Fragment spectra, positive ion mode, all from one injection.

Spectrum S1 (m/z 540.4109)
{"mz": [87.044,89.059,95.085,133.086,177.112,179.179,197.190,239.149,283.177,327.202], "intensity": [3,100,6,70,12,5,26,6,5,64], "label": ["","C4H9O2+","C7H11+","C6H13O3+","C8H17O4+","C13H23+","C13H25O+","C10H23O6+","","C14H31O8+"]}
What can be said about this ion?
C27H58NO9+; most likely C27H54O9 as [M+NH4]+. No structure assigned. Likely class: Carboxylic acids and derivatives. Estimated probability 0.95. RT = 573 s.
Chance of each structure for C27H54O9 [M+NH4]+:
CCCCCCCCCCCCCOCCOCCOCCOCCOCCOCCOCC(=O)O (0.27)
CCCCCCCCCCCCCOC(=O)COCCOCCOCCOCCOCCOCCO (in silico) (0.03)
other (0.70)

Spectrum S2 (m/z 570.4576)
{"mz": [87.044,89.059,133.085,177.112,283.176,327.202,371.227], "intensity": [4,100,65,15,3,4,37], "label": ["C4H7O2+","C4H9O2+","C6H13O3+","C8H17O4+","","C14H31O8+","C16H35O9+ (loss of C13H29N)"]}
Identity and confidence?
C29H64NO9+; most likely C29H60O9 as [M+NH4]+. No structure assigned. Likely class: Organooxygen compounds. Estimated probability 0.96. RT = 577 s.
Chance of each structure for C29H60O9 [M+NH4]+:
CCCCCCCCCCCC(C)OCCOCCOCCOCCOCCOCCOCCOCCO (0.26)
CCCCCCCCCCCCCOCCOCCOCCOCCOCCOCCOCCOCCO (0.14)
CCCCCCCCCCC(CC)OCCOCCOCCOCCOCCOCCOCCOCCO (in silico) (0.04)
CCCCCCC(CCCCCC)OCCOCCOCCOCCOCCOCCOCCOCCO (in silico) (0.03)
other (0.53)

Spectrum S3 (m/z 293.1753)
{"mz": [57.070,87.007,135.044,163.112,191.107,203.143,209.118,219.175,237.112,293.175], "intensity": [57,7,8,20,6,20,6,100,13,8], "label": ["C4H9+","C3H3O3+","C8H7O2+ (loss of C9H18O2)","C11H15O+ (loss of C6H10O3)","C12H15O2+ (loss of C5H10O2)","C14H19O+ (loss of C3H6O3)","C12H17O3+ (loss of C5H8O)","C15H23O+ (loss of C2H2O3)","C13H17O4+ (loss of C4H8)","C17H25O4+ (precursor)"]}
Identity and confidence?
C17H25O4+; most likely C17H24O4 as [M+H]+. No structure assigned. Estimated probability 0.99. RT = 580 s.
Chance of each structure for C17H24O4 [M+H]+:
3-(3,5-ditert-butyl-4-hydroxyphenyl)-2-oxopropanoic acid, CC(C)(C)c1cc(CC(=O)C(=O)O)cc(C(C)(C)C)c1O (0.48)
other (0.52)

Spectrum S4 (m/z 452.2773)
{"mz": [81.069,89.059,95.085,97.101,109.101,133.086,179.180,197.190,239.149,311.259], "intensity": [16,73,16,12,17,53,14,100,58,85], "label": ["C6H9+","C4H9O2+","C7H11+","C7H13+","C8H13+","C6H13O3+","C13H23+","C13H25O+","",""]}
What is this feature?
[M+H]+ of LPE 16:1, C21H42NO7P (rule-based lipid annotation). The chain is known only by its carbons and double bonds. RT = 582 s

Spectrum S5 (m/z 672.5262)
{"mz": [87.044,89.059,133.086,177.112,197.190,371.229,433.040,441.930,459.280,626.519], "intensity": [7,100,59,11,15,3,4,3,28,4], "label": ["C4H7O2+","C4H9O2+","C6H13O3+","C8H17O4+","C13H25O+","","","","C20H43O11+",""]}
Which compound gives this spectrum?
C34H74NO11+; most likely C34H70O11 as [M+NH4]+. No structure assigned. Likely class: Organooxygen compounds. Estimated probability 0.91. RT = 584 s.
Chance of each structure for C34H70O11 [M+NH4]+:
CCCCCCCCCCCCCCOCCOCCOCCOCCOCCOCCOCCOCCOCCOCCO (0.28)
CCCCCCCCCCCCC(C)OCCOCCOCCOCCOCCOCCOCCOCCOCCOCCO (in silico) (0.05)
other (0.67)

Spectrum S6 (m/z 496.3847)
{"mz": [81.069,89.059,133.086,177.112,179.180,195.123,197.190,239.150,271.983,283.176], "intensity": [6,100,61,12,5,5,46,7,8,69], "label": ["C6H9+","C4H9O2+","C6H13O3+","C8H17O4+","C13H23+","C8H19O5+","C13H25O+","C10H23O6+","",""]}
What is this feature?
C25H54NO8+; most likely C25H50O8 as [M+NH4]+. No structure assigned. Estimated probability 0.92. RT = 585 s

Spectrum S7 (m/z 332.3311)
{"mz": [91.054,240.269,332.331], "intensity": [100,34,44], "label": ["C7H7+","C16H34N+ (loss of C7H8)","C23H42N+ (precursor)"]}
What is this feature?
[M]+ of C23H42N: Benzyl-dimethyl-tetradecylammonium, CCCCCCCCCCCCCC[N+](C)(C)Cc1ccccc1, or an isomer much like it. Likely class: Benzene and substituted derivatives. Estimated probability 0.97. RT = 585 s.
Chance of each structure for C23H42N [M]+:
Benzyl-dimethyl-tetradecylammonium, CCCCCCCCCCCCCC[N+](C)(C)Cc1ccccc1 (0.97)
other (0.03)

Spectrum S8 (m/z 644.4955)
{"mz": [87.044,89.060,133.087,177.114,221.140,239.150,371.228,415.257,459.284], "intensity": [10,100,69,17,4,3,3,5,25], "label": ["C4H7O2+","C4H9O2+","","C11H15NO+•","","","","",""]}
Best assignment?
C32H70NO11+; most likely C32H66O11 as [M+NH4]+. No structure assigned. Likely class: Organooxygen compounds. Estimated probability 0.90. RT = 587 s.
Chance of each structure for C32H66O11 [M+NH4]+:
CCCCCCCCCCCCOCCOCCOCCOCCOCCOCCOCCOCCOCCOCCO (0.37)
CC(C)CC(C)CC(CC(C)C)OCCOCCOCCOCCOCCOCCOCCOCCOCCOCCO (0.06)
CCCCCCCCCCC(C)OCCOCCOCCOCCOCCOCCOCCOCCOCCOCCO (in silico) (0.04)
other (0.53)

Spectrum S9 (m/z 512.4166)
{"mz": [83.049,89.059,119.085,120.089,133.086,177.112,239.149,283.176,327.202,394.152], "intensity": [4,100,17,5,65,11,7,18,41,6], "label": ["C5H7O+","C4H9O2+","C9H11+","","C6H13O3+","C8H17O4+","C10H23O6+","C12H27O7+","C14H31O8+ (loss of C12H27N)",""]}
What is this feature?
C26H58NO8+; most likely C26H54O8 as [M+NH4]+. No structure assigned. Likely class: Organooxygen compounds. Estimated probability 0.94. RT = 592 s.
Chance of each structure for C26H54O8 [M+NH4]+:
Dodecylheptaglycol, CCCCCCCCCCCCOCCOCCOCCOCCOCCOCCOCCO (0.30)
CCCCCCCCCCC(C)OCCOCCOCCOCCOCCOCCOCCO (in silico) (0.05)
other (0.65)

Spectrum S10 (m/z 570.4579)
{"mz": [87.044,89.059,133.085,177.112,221.138,283.175,327.201,371.227], "intensity": [4,100,63,13,4,4,5,40], "label": ["C4H7O2+","C4H9O2+","C6H13O3+","C8H17O4+","","C12H27O7+","C14H31O8+","C16H35O9+ (loss of C13H29N)"]}
Annotation?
C29H64NO9+; most likely C29H60O9 as [M+NH4]+. No structure assigned. Likely class: Organooxygen compounds. Estimated probability 0.96. RT = 599 s.
Chance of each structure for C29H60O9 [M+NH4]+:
CCCCCCCCCCCC(C)OCCOCCOCCOCCOCCOCCOCCOCCO (0.26)
CCCCCCCCCCCCCOCCOCCOCCOCCOCCOCCOCCOCCO (0.14)
CCCCCCCCCCC(CC)OCCOCCOCCOCCOCCOCCOCCOCCO (in silico) (0.04)
CCCCCCC(CCCCCC)OCCOCCOCCOCCOCCOCCOCCOCCO (in silico) (0.03)
other (0.53)

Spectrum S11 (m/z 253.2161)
{"mz": [55.054,57.070,67.054,69.070,81.070,83.085,93.070,95.085,97.101,109.101], "intensity": [59,83,62,61,100,33,21,77,22,33], "label": ["C4H7+ (loss of C12H22O2)","C4H9+ (loss of C12H20O2)","C5H7+ (loss of C11H22O2)","C5H9+ (loss of C11H20O2)","C6H9+ (loss of C10H20O2)","C6H11+ (loss of C10H18O2)","C7H9+ (loss of C9H20O2)","C7H11+ (loss of C9H18O2)","C7H13+ (loss of C9H16O2)","C8H13+ (loss of C8H16O2)"]}
Annotation?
The ion is C16H29O2+. Estimated probability 1.00. RT = 599 s

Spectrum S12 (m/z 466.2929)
{"mz": [69.070,81.069,89.059,95.085,133.086,155.010,211.205,239.149,294.279,325.274], "intensity": [8,7,14,10,10,8,26,14,9,100], "label": ["C5H9+","C6H9+","C4H9O2+","C7H11+","C6H13O3+","C3H8O5P+","C14H27O+","","C19H36NO+ (loss of C3H9O6P)","C20H37O3+ (loss of C2H8NO4P)"]}
What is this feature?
Fragments are those of a lysophosphatidylethanolamine. Mass fits LPE 17:1, C22H44NO7P, as [M+H]+. RT = 602 s

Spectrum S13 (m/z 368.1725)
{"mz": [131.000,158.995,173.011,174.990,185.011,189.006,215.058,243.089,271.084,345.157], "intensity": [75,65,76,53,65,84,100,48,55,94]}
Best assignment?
No confident match or formula. RT = 607 s

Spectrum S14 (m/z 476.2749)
{"mz": [89.059,120.966,145.998,164.008,195.002,313.274,353.265,415.222,433.233,476.276], "intensity": [7,18,7,6,19,60,8,23,100,18], "label": ["","","C2H6NNaO3P+","C2H8NNaO4P+","C3H9NaO6P+","C19H37O3+ (loss of C2H7NNaO4P)","C19H38NaO4+ (loss of C2H6NO3P)","C19H37NaO6P+ (loss of C2H7NO)","C19H39NaO7P+ (loss of C2H5N)","C21H44NNaO7P+ (precursor)"]}
Identity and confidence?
LPE 16:0, C21H44NO7P, [M+Na]+ (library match). (lysophosphatidylethanolamine). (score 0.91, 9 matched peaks). RT = 611 s

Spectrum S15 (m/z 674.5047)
{"mz": [87.044,89.059,131.070,133.085,177.112,221.138,503.306,674.505], "intensity": [10,100,4,61,13,4,22,3], "label": ["C4H7O2+","C4H9O2+","","C6H13O3+","C8H17O4+","","C22H47O12+ (loss of C11H25N)","C33H72NO12+ (precursor)"]}
What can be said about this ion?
C33H72NO12+; most likely C33H68O12 as [M+NH4]+. No structure assigned. Likely class: Organooxygen compounds. Estimated probability 0.95. RT = 625 s.
Chance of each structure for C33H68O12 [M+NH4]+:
CCCCCCCCCCCOCCOCCOCCOCCOCCOCCOCCOCCOCCOCCOCCO (0.26)
CCCCCCCCCC(C)OCCOCCOCCOCCOCCOCCOCCOCCOCCOCCOCCO (in silico) (0.04)
other (0.70)

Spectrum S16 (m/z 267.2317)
{"mz": [55.054,57.070,67.054,69.070,79.054,81.070,95.085,107.085,109.101,123.079], "intensity": [18,100,29,17,13,26,22,12,19,12], "label": ["C4H7+","C4H9+","C5H7+","C5H9+ (loss of C12H22O2)","C6H7+ (loss of C11H24O2)","C6H9+ (loss of C11H22O2)","C7H11+ (loss of C10H20O2)","C8H11+ (loss of C9H20O2)","C8H13+ (loss of C9H18O2)",""]}
Which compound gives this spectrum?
The ion is C17H31O2+. Estimated probability 1.00. RT = 626 s.
Chance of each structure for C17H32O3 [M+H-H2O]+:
10-oxoheptadecanoic acid, CCCCCCCC(=O)CCCCCCCCC(=O)O (in silico) (0.13)
13-oxoheptadecanoic acid, CCCCC(=O)CCCCCCCCCCCC(=O)O (0.04)
other (0.83)

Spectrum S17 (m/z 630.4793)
{"mz": [87.044,89.059,133.086,177.112,221.138,283.175,415.254,459.279], "intensity": [9,100,64,14,4,3,4,26], "label": ["C4H7O2+","C4H9O2+","C6H13O3+","C8H17O4+","","","","C20H43O11+ (loss of C11H25N)"]}
Annotation?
C31H68NO11+; most likely C31H64O11 as [M+NH4]+. No structure assigned. Likely class: Organooxygen compounds. Estimated probability 0.99. RT = 627 s.
Chance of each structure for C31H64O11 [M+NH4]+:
CCCCCCCCCCCOCCOCCOCCOCCOCCOCCOCCOCCOCCOCCO (0.13)
CCCCCCCCCC(C)OCCOCCOCCOCCOCCOCCOCCOCCOCCOCCO (in silico) (0.03)
other (0.84)

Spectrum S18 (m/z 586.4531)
{"mz": [87.044,89.060,133.086,177.112,221.139,327.201,371.227,415.254], "intensity": [6,100,62,12,3,3,5,30], "label": ["C4H7O2+","C4H9O2+","C6H13O3+","C8H17O4+","","","C16H35O9+","C18H39O10+ (loss of C11H25N)"]}
Annotation?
C29H64NO10+; most likely C29H60O10 as [M+NH4]+. No structure assigned. Likely class: Organooxygen compounds. Estimated probability 0.97. RT = 627 s.
Chance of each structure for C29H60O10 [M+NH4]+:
CCCCCCCCCCCOCCOCCOCCOCCOCCOCCOCCOCCOCCO (0.17)
CCCCCCCCCC(C)OCCOCCOCCOCCOCCOCCOCCOCCOCCO (in silico) (0.05)
other (0.78)

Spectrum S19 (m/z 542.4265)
{"mz": [87.044,89.059,133.086,177.112,221.138,283.175,327.201,371.227], "intensity": [5,100,63,14,3,4,5,38], "label": ["C4H7O2+","C4H9O2+","C6H13O3+","C8H17O4+","","C12H27O7+","C14H31O8+","C16H35O9+ (loss of C11H25N)"]}
Identity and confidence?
C27H60NO9+; most likely C27H56O9 as [M+NH4]+. No structure assigned. Likely class: Organooxygen compounds. Estimated probability 0.99. RT = 629 s.
Chance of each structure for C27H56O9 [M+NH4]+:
CCCCCCCCCCCOCCOCCOCCOCCOCCOCCOCCOCCO (0.18)
CCCCCCCCCC(C)OCCOCCOCCOCCOCCOCCOCCOCCO (in silico) (0.10)
CCCCCCCCC(CC)OCCOCCOCCOCCOCCOCCOCCOCCO (in silico) (0.04)
other (0.68)

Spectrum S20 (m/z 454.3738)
{"mz": [89.060,133.086,177.112,195.123,239.149,283.175], "intensity": [100,53,12,6,7,50], "label": ["C4H9O2+","C6H13O3+","C8H17O4+","C8H19O5+","C10H23O6+","C12H27O7+ (loss of C11H25N)"]}
Identity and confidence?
C23H52NO7+; most likely C23H48O7 as [M+NH4]+. No structure assigned. Likely class: Organooxygen compounds. Estimated probability 0.98. RT = 630 s.
Chance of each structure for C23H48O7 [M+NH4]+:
CCCCCCCCCCCOCCOCCOCCOCCOCCOCCO (0.13)
CCCCCCCCCC(C)OCCOCCOCCOCCOCCOCCO (in silico) (0.11)
CCCCCCC(CCCC)OCCOCCOCCOCCOCCOCCO (0.03)
CCCCCCCCC(CC)OCCOCCOCCOCCOCCOCCO (in silico) (0.03)
other (0.70)

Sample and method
Species: Amycolatopsis japonicum
MS platform: Orbitrap ID-X
Preparation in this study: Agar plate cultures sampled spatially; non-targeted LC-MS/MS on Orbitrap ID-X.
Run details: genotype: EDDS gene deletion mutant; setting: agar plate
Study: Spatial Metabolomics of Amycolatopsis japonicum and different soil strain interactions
